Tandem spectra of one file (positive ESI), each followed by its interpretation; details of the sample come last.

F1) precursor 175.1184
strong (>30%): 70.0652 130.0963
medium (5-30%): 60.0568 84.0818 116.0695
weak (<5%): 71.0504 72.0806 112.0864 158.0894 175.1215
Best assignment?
[M+H]+, C6H14N4O2, NC(CCCNC(=N)N)C(=O)O, Arginine [level 2]. (Carboxylic acids and derivatives). Retention time: 0.2 min.
Peak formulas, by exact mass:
70.0652: C4H8N+
72.0806: C4H10N+
112.0864: C5H10N3+
116.0695: C5H10NO2+ from *CCCC(N)C(=O)O
130.0963: C5H12N3O+

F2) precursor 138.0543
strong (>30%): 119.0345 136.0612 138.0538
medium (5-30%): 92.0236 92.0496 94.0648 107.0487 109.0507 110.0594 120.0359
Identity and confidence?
Composition C7H8NO2+; not identified further. Likely class: Pyridines and derivatives. Retention time: 0.3 min.
Peak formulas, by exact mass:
92.0496: C6H6N+
94.0648: C6H8N+
110.0594: C6H8NO+
138.0538: precursor

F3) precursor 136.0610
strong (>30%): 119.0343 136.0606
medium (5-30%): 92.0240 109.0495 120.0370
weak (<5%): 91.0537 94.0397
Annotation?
Composition C5H6N5+; not identified further. Retention time: 0.3 min.
Peak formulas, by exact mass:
92.0240: C4H2N3+
94.0397: C4H4N3+
109.0495: C4H5N4+
119.0343: C5H3N4+

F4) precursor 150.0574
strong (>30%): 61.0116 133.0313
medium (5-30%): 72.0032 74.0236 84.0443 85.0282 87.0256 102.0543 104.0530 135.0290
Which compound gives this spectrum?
C5H11NO2S, seen as [M+H]+; assigned to Methionine, CSCCC(N)C(=O)O. Likely class: Carboxylic acids and derivatives. Retention time: 0.3 min.
Candidates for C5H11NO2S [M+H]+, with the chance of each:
Methionine, CSCCC(N)C(=O)O: 0.96
none of these: 0.04
Peak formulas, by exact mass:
61.0116: C2H5S+
74.0236: C2H4NO2+
84.0443: C4H6NO+
85.0282: C4H5O2+
87.0256: C4H7S+
102.0543: C4H8NO2+
104.0530: C4H10NS+
133.0313: C5H9O2S+

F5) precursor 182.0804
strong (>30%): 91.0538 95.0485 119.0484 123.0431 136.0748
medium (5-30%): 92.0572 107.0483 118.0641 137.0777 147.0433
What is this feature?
Neutral formula C9H11NO3 ([M+H]+); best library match Tyrosine, SMILES c1cc(CC(N)C(=O)O)ccc1O. Retention time: 0.3 min.
Peak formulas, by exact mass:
91.0538: C7H7+ benzyl/tropylium
95.0485: C6H7O+ from *c1ccc(O)cc1
107.0483: C7H7O+ hydroxybenzyl
118.0641: C8H8N+
119.0484: C8H7O+
123.0431: C7H7O2+
147.0433: C9H7O2+

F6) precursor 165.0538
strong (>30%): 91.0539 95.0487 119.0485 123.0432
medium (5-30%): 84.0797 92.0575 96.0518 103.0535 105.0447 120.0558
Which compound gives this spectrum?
The ion is best explained as C9H9O3+. Retention time: 0.3 min.
Peak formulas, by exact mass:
91.0539: C7H7+
95.0487: C6H7O+
103.0535: C8H7+
119.0485: C8H7O+
123.0432: C7H7O2+

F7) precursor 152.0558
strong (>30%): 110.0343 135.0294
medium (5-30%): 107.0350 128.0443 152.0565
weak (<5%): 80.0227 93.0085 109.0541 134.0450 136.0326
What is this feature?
[M+H]+, C5H5N5O, Nc1nc(=O)c2[nH]cnc2[nH]1, guanine [level 2] Could also be Isoguanine (Nc1nc(=O)[nH]c2nc[nH]c12). Belongs to Imidazopyrimidines. Retention time: 0.4 min.
Peak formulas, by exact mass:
110.0343: C4H4N3O+
134.0450: C5H4N5+
135.0294: C5H3N4O+
152.0565: precursor

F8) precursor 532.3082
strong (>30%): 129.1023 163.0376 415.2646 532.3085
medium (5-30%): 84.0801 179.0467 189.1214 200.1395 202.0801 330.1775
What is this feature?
C22H42N7O8+; most likely C22H41N7O8 as [M+H]+. No structure assigned. Retention time: 0.4 min.
Peak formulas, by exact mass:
84.0801: C5H10N+
163.0376: C9H7O3+
179.0467: C13H7O+
189.1214: C8H17N2O3+
330.1775: C13H24N5O5+
415.2646: C18H35N6O5+
532.3085: precursor

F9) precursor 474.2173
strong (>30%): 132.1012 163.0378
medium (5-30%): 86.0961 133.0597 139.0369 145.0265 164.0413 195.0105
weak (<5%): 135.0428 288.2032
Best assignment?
Unknown. Retention time: 0.4 min.

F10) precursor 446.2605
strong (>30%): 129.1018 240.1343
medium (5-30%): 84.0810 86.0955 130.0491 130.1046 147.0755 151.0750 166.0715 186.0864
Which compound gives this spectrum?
C19H36N5O7+; most likely C19H35N5O7 as [M+H]+. No structure assigned. Retention time: 0.4 min.
Peak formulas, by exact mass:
84.0810: C5H10N+
86.0955: C5H12N+
130.0491: C5H8NO3+
147.0755: C5H11N2O3+
151.0750: C9H11O2+
166.0715: C6H8N5O+
186.0864: C7H12N3O3+

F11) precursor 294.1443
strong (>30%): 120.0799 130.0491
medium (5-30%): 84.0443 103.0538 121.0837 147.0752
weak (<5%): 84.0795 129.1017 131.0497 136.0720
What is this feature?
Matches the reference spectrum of Phe-Gln. Formula C14H19N3O4, ion [M+H]+, structure OC(=O)C(CCC(N)=O)NC(=O)C(N)Cc1ccccc1. Retention time: 0.4 min.
Peak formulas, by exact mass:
84.0443: C4H6NO+
130.0491: C5H8NO3+ from *C(CCC(N)=O)C(=O)O
147.0752: C5H11N2O3+ from *NC(CCC(N)=O)C(=O)O

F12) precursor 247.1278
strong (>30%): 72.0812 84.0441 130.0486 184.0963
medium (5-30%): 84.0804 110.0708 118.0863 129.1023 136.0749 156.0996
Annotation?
Composition C10H19N2O5+; not identified further. Likely class: Carboxylic acids and derivatives. May be an in-source fragment. Retention time: 0.4 min.
Peak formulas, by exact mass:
72.0812: C4H10N+
84.0441: C4H6NO+
84.0804: C5H10N+
118.0863: C5H12NO2+
130.0486: C5H8NO3+
156.0996: C8H14NO2+
184.0963: C9H14NO3+

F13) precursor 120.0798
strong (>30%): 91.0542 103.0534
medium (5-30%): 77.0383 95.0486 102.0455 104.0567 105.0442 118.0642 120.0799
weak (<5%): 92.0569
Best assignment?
Composition C8H10N+; not identified further. May be an in-source fragment. Retention time: 0.5 min.
Peak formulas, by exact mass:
77.0383: C6H5+
91.0542: C7H7+
103.0534: C8H7+

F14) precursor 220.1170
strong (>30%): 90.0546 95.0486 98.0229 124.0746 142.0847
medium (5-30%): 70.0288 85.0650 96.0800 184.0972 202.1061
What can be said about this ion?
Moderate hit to pantothenic acid, CC(C)(CO)C(O)C(=O)NCCC(=O)O; C9H17NO5 as [M+H]+. The formula is firmer than the structure. Belongs to Organic oxygen compounds > Organooxygen compounds. Retention time: 0.6 min.
Peak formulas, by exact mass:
70.0288: C3H4NO+
85.0650: C5H9O+
90.0546: C3H8NO2+
95.0486: C6H7O+
96.0800: C6H10N+
98.0229: C4H4NO2+
124.0746: C7H10NO+
142.0847: C7H12NO2+
184.0972: C9H14NO3+
202.1061: C9H16NO4+

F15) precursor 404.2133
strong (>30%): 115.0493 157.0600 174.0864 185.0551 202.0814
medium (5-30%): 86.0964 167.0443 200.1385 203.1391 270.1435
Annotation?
C16H30N5O7+; most likely C16H29N5O7 as [M+H]+. No structure assigned. Retention time: 0.6 min.
Candidates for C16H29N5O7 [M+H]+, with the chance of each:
CC(C)CC(NC(=O)C(CC(N)=O)NC(=O)C(N)CO)C(=O)NC(C)C(=O)O (in silico): 0.12
CCC(C)C(NC(=O)C(CC(N)=O)NC(=O)C(N)CO)C(=O)NC(C)C(=O)O (in silico): 0.04
none of these: 0.84
Peak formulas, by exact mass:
86.0964: C5H12N+
115.0493: C4H7N2O2+
157.0600: C6H9N2O3+
167.0443: C7H7N2O3+
174.0864: C6H12N3O3+
185.0551: C7H9N2O4+
200.1385: C9H18N3O2+
202.0814: C7H12N3O4+
203.1391: C9H19N2O3+
270.1435: C12H20N3O4+

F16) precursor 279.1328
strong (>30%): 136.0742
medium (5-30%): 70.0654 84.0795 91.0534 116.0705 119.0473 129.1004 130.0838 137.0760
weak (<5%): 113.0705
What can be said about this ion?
[M+H]+ of C14H18N2O4. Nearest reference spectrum tyrosyl-proline, NC(Cc1ccc(O)cc1)C(=O)N1CCCC1C(=O)O; the fit is partial, so an isomer is as likely. Retention time: 0.7 min.
Peak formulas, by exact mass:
70.0654: C4H8N+
84.0795: C5H10N+
91.0534: C7H7+
116.0705: C5H10NO2+
119.0473: C8H7O+

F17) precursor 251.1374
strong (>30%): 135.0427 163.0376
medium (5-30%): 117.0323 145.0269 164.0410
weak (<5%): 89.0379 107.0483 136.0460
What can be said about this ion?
Composition C13H19N2O3+; not identified further. Likely class: Cinnamic acids and derivatives. Retention time: 0.7 min.
Peak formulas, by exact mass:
89.0379: C7H5+
117.0323: C8H5O+
135.0427: C8H7O2+
163.0376: C9H7O3+

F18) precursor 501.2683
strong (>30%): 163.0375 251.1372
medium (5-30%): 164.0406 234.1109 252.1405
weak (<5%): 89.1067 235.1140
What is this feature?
Composition C26H37N4O6+; not identified further. Likely class: Cinnamic acids and derivatives. Retention time: 0.7 min.
Peak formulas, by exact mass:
89.1067: C4H13N2+
163.0375: C9H7O3+
234.1109: C13H16NO3+
251.1372: C13H19N2O3+

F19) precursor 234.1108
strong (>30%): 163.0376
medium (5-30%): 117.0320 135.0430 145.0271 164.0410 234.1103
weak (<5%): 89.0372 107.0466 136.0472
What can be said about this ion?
Composition C13H16NO3+; not identified further. Likely class: Cinnamic acids and derivatives. Retention time: 0.7 min.
Peak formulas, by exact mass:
117.0320: C8H5O+
135.0430: C8H7O2+
145.0271: C9H5O2+
163.0376: C9H7O3+
234.1103: precursor

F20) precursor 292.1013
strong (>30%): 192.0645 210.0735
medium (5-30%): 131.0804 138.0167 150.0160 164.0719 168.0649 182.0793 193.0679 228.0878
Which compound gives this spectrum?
C11H18NO8+; most likely C11H17NO8 as [M+H]+. No structure assigned. Likely class: Carboxylic acids and derivatives. Retention time: 0.8 min.
Candidates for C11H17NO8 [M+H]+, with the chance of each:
CC(C)C(NC(=O)CC(O)(CC(=O)O)C(=O)O)C(=O)O (in silico): 0.10
CC(C)C(NC(=O)C(O)(CC(=O)O)CC(=O)O)C(=O)O (in silico): 0.08
none of these: 0.82
Peak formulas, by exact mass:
138.0167: C6H4NO3+
150.0160: C7H4NO3+
168.0649: C8H10NO3+
182.0793: C9H12NO3+
192.0645: C10H10NO3+
210.0735: C10H12NO4+

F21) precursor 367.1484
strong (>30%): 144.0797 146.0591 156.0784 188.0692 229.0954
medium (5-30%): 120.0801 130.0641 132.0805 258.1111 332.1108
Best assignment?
Level 3: C17H22N2O7 | [M+H]+ | 1-beta-D-Glucopyranosyl-L-tryptophan or isomer | NC(Cc1cn(C2OC(CO)C(O)C(O)C2O)c2ccccc12)C(=O)O. Compound class: Nucleoside and nucleotide analogues. Retention time: 0.8 min.
Peak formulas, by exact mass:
130.0641: C9H8N+
132.0805: C9H10N+
144.0797: C10H10N+
146.0591: C9H8NO+
156.0784: C11H10N+
188.0692: C11H10NO2+
229.0954: C13H13N2O2+
258.1111: C15H16NO3+
332.1108: C17H18NO6+

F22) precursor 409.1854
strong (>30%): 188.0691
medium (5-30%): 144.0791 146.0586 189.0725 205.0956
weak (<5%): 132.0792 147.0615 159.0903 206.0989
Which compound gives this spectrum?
Composition C22H25N4O4+; not identified further. Likely class: Indoles and derivatives. Retention time: 0.9 min.
Candidates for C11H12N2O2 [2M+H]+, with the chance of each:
Tryptophan, NC(Cc1c[nH]c2ccccc12)C(=O)O: 0.30
none of these: 0.70
Peak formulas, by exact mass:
144.0791: C10H10N+
146.0586: C9H8NO+
159.0903: C10H11N2+
188.0691: C11H10NO2+
205.0956: C11H13N2O2+

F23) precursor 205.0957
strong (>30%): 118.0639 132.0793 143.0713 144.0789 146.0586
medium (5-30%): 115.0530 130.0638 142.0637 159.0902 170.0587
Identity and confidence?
Putatively Tryptophan (C11H12N2O2, [M+H]+): c1ccc2[nH]cc(CC(N)C(=O)O)c2c1 Isomers are not excluded. Belongs to Indoles and derivatives. Retention time: 0.9 min.
Peak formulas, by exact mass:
115.0530: C9H7+
118.0639: C8H8N+ from *c1c[nH]c2ccccc12
130.0638: C9H8N+ indolylmethyl (quinolinium)
132.0793: C9H10N+ from *Cc1c[nH]c2ccccc12
142.0637: C10H8N+
144.0789: C10H10N+
146.0586: C9H8NO+
159.0902: C10H11N2+ tryptophan immonium
170.0587: C11H8NO+

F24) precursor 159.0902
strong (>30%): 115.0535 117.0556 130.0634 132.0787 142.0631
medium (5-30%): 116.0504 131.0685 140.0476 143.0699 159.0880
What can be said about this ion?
C10H11N2+; most likely C10H10N2 as [M+H]+. No structure assigned. Likely class: Indoles and derivatives. Retention time: 0.9 min.
Candidates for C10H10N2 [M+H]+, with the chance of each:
1,2,3,4-tetrahydropyrrolo[2,3-b]indole, c1ccc2c3c([nH]c2c1)NCC3: 0.39
3-(aziridin-2-yl)-1H-indole, c1ccc2c(C3CN3)c[nH]c2c1: 0.10
2-(1H-indol-3-yl)ethanimine, N=CCc1c[nH]c2ccccc12: 0.06
none of these: 0.45
Peak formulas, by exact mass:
115.0535: C9H7+
130.0634: C9H8N+
132.0787: C9H10N+
142.0631: C10H8N+

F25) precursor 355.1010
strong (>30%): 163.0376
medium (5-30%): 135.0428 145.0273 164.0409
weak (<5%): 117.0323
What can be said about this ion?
[M+H]+ of Chlorogenic Acid (C16H18O9); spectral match. O=C(C=Cc1ccc(O)c(O)c1)OC1CC(O)(C(=O)O)CC(O)C1O The spectrum does not separate it from Cryptochlorogenic acid (O=C(C=Cc1ccc(O)c(O)c1)OC1C(O)CC(O)(C(=O)O)CC1O). Retention time: 0.9 min.
Peak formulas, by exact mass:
117.0323: C8H5O+
135.0428: C8H7O2+
145.0273: C9H5O2+
163.0376: C9H7O3+

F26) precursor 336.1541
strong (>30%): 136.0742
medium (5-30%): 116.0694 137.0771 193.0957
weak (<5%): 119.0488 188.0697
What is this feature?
C16H22N3O5+; most likely C16H21N3O5 as [M+H]+. No structure assigned. Likely class: Carboxylic acids and derivatives. Retention time: 1.0 min.
Candidates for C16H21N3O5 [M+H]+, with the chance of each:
Gly-Tyr-Pro, NCC(=O)NC(Cc1ccc(O)cc1)C(=O)N1CCCC1C(=O)O: 0.43
Tyr-Gly-Pro, NC(Cc1ccc(O)cc1)C(=O)NCC(=O)N1CCCC1C(=O)O: 0.05
none of these: 0.52
Peak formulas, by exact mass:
116.0694: C5H10NO2+
119.0488: C8H7O+
193.0957: C10H13N2O2+

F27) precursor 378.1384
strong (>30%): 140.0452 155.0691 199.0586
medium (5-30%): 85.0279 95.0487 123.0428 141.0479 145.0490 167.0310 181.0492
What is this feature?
[M+NH4]+ of C15H20O10: Glucosyringic acid, COc1cc(C(=O)O)cc(OC)c1OC1OC(CO)C(O)C(O)C1O, or an isomer much like it. Likely class: Tannins. Retention time: 1.0 min.
Candidates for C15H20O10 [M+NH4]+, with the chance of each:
Glucosyringic acid, COc1cc(C(=O)O)cc(OC)c1OC1OC(CO)C(O)C(O)C1O: 0.40
Benzoic acid + 1O, 2MeO, O-Hex, COc1cc(C(=O)OC2OC(CO)C(O)C(O)C2O)cc(OC)c1O: 0.12
none of these: 0.48
Peak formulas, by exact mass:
85.0279: C4H5O2+
95.0487: C6H7O+
123.0428: C7H7O2+
145.0490: C6H9O4+
155.0691: C8H11O3+
167.0310: C8H7O4+
181.0492: C9H9O4+
199.0586: C9H11O5+

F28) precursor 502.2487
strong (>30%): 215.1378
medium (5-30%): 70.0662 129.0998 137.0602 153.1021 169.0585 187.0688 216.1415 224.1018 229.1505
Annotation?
Unknown. Retention time: 1.0 min.

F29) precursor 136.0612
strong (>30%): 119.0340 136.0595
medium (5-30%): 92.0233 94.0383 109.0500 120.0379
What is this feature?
Composition C5H6N5+; not identified further. Likely class: Imidazopyrimidines. Retention time: 1.0 min.
Peak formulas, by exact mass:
92.0233: C4H2N3+
94.0383: C4H4N3+
109.0500: C4H5N4+
119.0340: C5H3N4+

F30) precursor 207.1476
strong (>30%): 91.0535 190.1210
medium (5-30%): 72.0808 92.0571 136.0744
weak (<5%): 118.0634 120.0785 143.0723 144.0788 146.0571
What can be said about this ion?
C12H19N2O+; most likely C12H18N2O as [M+H]+. No structure assigned. Retention time: 1.1 min.
Candidates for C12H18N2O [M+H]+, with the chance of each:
N-(4-aminobutyl)-2-phenylacetamide, NCCCCNC(=O)Cc1ccccc1 (in silico): 0.21
none of these: 0.79
Peak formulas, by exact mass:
72.0808: C4H10N+
91.0535: C7H7+
118.0634: C8H8N+
190.1210: C12H16NO+

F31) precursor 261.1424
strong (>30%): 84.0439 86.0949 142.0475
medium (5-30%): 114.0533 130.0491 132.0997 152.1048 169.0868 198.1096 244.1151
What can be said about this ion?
Putatively gamma-Glutamylleucine (C11H20N2O5, [M+H]+): CC(C)CC(NC(=O)CCC(N)C(=O)O)C(=O)O A positional isomer or stereoisomer could give the same spectrum. Retention time: 1.1 min.
Peak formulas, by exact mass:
84.0439: C4H6NO+
86.0949: C5H12N+
114.0533: C5H8NO2+
130.0491: C5H8NO3+
132.0997: C6H14NO2+
142.0475: C6H8NO3+
152.1048: C9H14NO+
198.1096: C10H16NO3+
244.1151: C11H18NO5+

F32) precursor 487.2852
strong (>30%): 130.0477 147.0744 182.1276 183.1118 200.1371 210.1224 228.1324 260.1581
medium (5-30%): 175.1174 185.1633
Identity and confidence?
C21H39N6O7+; most likely C21H38N6O7 as [M+H]+. No structure assigned. Likely class: Polypeptides. Retention time: 1.1 min.
Candidates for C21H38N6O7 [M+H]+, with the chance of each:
CC(C)CC(NC(=O)C(NC(=O)C(N)CCC(N)=O)C(C)C)C(=O)NC(CCC(N)=O)C(=O)O (in silico): 0.11
CCC(C)C(NC(=O)C(NC(=O)C(N)CCC(N)=O)C(C)C)C(=O)NC(CCC(N)=O)C(=O)O (in silico): 0.04
none of these: 0.85
Peak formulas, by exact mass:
147.0744: C5H11N2O3+
175.1174: C6H15N4O2+
182.1276: C9H16N3O+
183.1118: C9H15N2O2+
185.1633: C10H21N2O+
200.1371: C9H18N3O2+
210.1224: C10H16N3O2+
228.1324: C10H18N3O3+
260.1581: C11H22N3O4+

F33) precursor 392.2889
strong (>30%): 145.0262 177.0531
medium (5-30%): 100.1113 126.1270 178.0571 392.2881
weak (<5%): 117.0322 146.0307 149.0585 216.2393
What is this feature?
C22H38N3O3+; most likely C22H37N3O3 as [M+H]+. No structure assigned. Retention time: 1.1 min.
Candidates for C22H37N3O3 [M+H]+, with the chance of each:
COc1cc(C=CC(=O)N(CCCCN(C)C)CCCCN(C)C)ccc1O (in silico): 0.21
none of these: 0.79
Peak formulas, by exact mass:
100.1113: C6H14N+
117.0322: C8H5O+
126.1270: C8H16N+
145.0262: C9H5O2+
149.0585: C9H9O2+
177.0531: C10H9O3+
392.2881: precursor

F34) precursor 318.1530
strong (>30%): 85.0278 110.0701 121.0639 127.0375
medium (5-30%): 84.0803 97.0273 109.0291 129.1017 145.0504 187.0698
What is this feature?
Composition C14H24NO7+; not identified further. Likely class: Organooxygen compounds. Retention time: 1.1 min.
Peak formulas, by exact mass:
85.0278: C4H5O2+
97.0273: C5H5O2+
109.0291: C6H5O2+
121.0639: C8H9O+
127.0375: C6H7O3+

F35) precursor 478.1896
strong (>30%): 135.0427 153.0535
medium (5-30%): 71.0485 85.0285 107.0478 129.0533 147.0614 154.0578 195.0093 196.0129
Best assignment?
C20H32NO12+; most likely C20H28O12 as [M+NH4]+. No structure assigned. Retention time: 1.3 min.
Peak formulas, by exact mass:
71.0485: C4H7O+
85.0285: C4H5O2+
107.0478: C7H7O+
129.0533: C6H9O3+
135.0427: C8H7O2+
153.0535: C8H9O3+

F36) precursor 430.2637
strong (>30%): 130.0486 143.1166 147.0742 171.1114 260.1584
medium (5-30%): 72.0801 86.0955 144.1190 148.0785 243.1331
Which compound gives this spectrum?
C19H36N5O6+; most likely C19H35N5O6 as [M+H]+. No structure assigned. Retention time: 1.3 min.
Candidates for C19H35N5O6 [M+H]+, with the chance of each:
CC(C)CC(NC(=O)C(NC(=O)C(C)N)C(C)C)C(=O)NC(CCC(N)=O)C(=O)O (in silico): 0.09
CCC(C)C(NC(=O)C(NC(=O)C(C)N)C(C)C)C(=O)NC(CCC(N)=O)C(=O)O (in silico): 0.03
none of these: 0.88
Peak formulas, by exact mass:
72.0801: C4H10N+
86.0955: C5H12N+
130.0486: C5H8NO3+
143.1166: C7H15N2O+
147.0742: C5H11N2O3+
171.1114: C8H15N2O2+
243.1331: C11H19N2O4+
260.1584: C11H22N3O4+

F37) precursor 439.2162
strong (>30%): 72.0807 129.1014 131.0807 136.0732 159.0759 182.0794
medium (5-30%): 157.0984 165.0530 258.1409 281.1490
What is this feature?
C20H31N4O7+; most likely C20H30N4O7 as [M+H]+. No structure assigned. Likely class: Polypeptides. Retention time: 1.4 min.
Candidates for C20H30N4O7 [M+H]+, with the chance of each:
CC(C)C(NC(=O)CNC(=O)C(N)C(C)O)C(=O)NC(Cc1ccc(O)cc1)C(=O)O (in silico): 0.18
none of these: 0.82
Peak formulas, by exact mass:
72.0807: C4H10N+
131.0807: C5H11N2O2+
157.0984: C12H13+
159.0759: C6H11N2O3+
165.0530: C9H9O3+
182.0794: C9H12NO3+
258.1409: C11H20N3O4+

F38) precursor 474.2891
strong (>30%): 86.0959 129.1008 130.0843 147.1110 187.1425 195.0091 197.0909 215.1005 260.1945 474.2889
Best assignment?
C21H40N5O7+; most likely C21H39N5O7 as [M+H]+. No structure assigned. Likely class: Carboxylic acids and derivatives. Retention time: 1.4 min.
Candidates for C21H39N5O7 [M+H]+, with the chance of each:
CC(=O)NC(C)C(=O)NC(C(=O)NC(CC(C)C)C(=O)NC(CCCCN)C(=O)O)C(C)O (in silico): 0.13
none of these: 0.87
Peak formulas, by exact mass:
86.0959: C5H12N+
130.0843: C6H12NO2+
147.1110: C6H15N2O2+
187.1425: C9H19N2O2+
197.0909: C9H13N2O3+
215.1005: C9H15N2O4+
260.1945: C12H26N3O3+
474.2889: precursor

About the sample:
Organism: Solanum tuberosum
MS platform: maXis
Study design: Metabolite profiling of potato samples, probably covering several varieties or preparations with three replicates each. The runs include blanks and standard mixes.
Preparation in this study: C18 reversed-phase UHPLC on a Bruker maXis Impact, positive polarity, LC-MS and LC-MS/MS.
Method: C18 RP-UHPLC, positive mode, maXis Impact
Data set: Food potato 2018
Repository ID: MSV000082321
